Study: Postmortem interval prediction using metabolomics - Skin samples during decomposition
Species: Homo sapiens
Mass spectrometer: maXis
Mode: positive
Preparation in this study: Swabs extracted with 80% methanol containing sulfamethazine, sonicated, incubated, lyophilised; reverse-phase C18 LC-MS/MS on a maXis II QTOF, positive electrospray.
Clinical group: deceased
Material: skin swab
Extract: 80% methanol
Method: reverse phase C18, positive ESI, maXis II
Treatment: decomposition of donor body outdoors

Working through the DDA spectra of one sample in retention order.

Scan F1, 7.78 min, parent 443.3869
strong (>30%): 95.085 [C7H11+] 109.094 177.165 [C13H21+] 425.375 [C30H49O+ (H2O lost)] 426.371 443.386 [C30H51O2+ (precursor)]
medium (5-30%): 127.113 [C8H15O+] 149.133 [C11H17+] 159.115 163.149 [C12H19+] 191.181 [C14H23+] 193.156 201.162 [C15H21+] 203.179 [C15H23+] 211.169 [C13H23O2+] 217.173 217.196 [C16H25+] 257.228 [C19H29+] 427.347 427.380 441.323 441.362
Call: Composition C30H51O2+; not identified further. Confidence 0.94.
Candidates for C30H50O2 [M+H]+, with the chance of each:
3-epi-glochidiol, C=C(C)C1CCC2(C)CCC3(C)C(CCC4C5(C)C(O)CC(O)C(C)(C)C5CCC43C)C12, p=0.13
Betulin, C=C(C)C1CCC2(CO)CCC3(C)C(CCC4C5(C)CCC(O)C(C)(C)C5CCC43C)C12, p=0.06
Calenduladiol, C=C(C)C1CCC2(C)C(O)CC3(C)C(CCC4C5(C)CCC(O)C(C)(C)C5CCC43C)C12, p=0.05
other, p=0.76

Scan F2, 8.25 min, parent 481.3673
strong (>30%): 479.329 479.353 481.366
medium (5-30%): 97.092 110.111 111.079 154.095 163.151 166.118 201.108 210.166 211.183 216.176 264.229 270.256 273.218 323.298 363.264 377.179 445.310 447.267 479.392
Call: Unassigned.

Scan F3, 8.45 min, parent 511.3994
strong (>30%): 229.144 [C12H21O4+] 323.293 [C21H39O2+] 493.390 [C30H53O5+ (H2O lost)]
medium (5-30%): 189.112 [C9H17O4+] 230.146 323.230 324.297 494.398
weak (<5%): 125.096 494.363
Call: Likely formula C30H54O6 ([M+H]+, ion C30H55O6+). Class: Fatty Acyls. Confidence 0.97.
Candidates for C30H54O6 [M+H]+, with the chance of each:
CCCCCCCCC=CCCCCCCCC(=O)OCC(C)OC(=O)CCCCCCCC(=O)O (in silico), p=0.05
CCCCCCCCC=CCCCCCCCC(=O)OCCCOC(=O)CCCCCCCC(=O)O (in silico), p=0.05
CCCCCCCCC=CCCCCCCCC(=O)OC(C)COC(=O)CCCCCCCC(=O)O (in silico), p=0.04
other, p=0.86

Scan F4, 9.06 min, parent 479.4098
strong (>30%): 161.132 [C12H17+] 179.144 [C12H19O+] 197.153 [C12H21O2+] 215.165 [C12H23O3+] 265.252 [C18H33O+] 479.409 [C30H55O4+ (precursor)]
medium (5-30%): 95.087 [C7H11+] 121.103 135.119 162.131 180.147 216.169 247.244 [C18H31+] 283.264 [C18H35O2+] 461.400 [C30H53O3+ (H2O lost)]
weak (<5%): 97.103 119.086 133.100 [C10H13+] 137.133 198.157 266.256 462.396
Call: Tentative composition C30H55O4+. Confidence 0.84.

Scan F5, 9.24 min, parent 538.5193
strong (>30%): 256.265 [C16H34NO+] 282.277 [C18H36NO+] 520.505 [C34H66NO2+ (H2O lost)] 538.519 [C34H68NO3+ (precursor)]
medium (5-30%): 257.265 265.249 283.290 300.286 520.436 521.500
weak (<5%): 180.170 197.152 [C12H21O2+] 199.131 [C11H19O3+] 238.253 [C16H32N+] 247.230 252.274 258.271 266.242 283.239 [C21H31+] 308.822 337.065 535.416
Call: Composition C34H68NO3+; not identified further. Confidence 0.98.
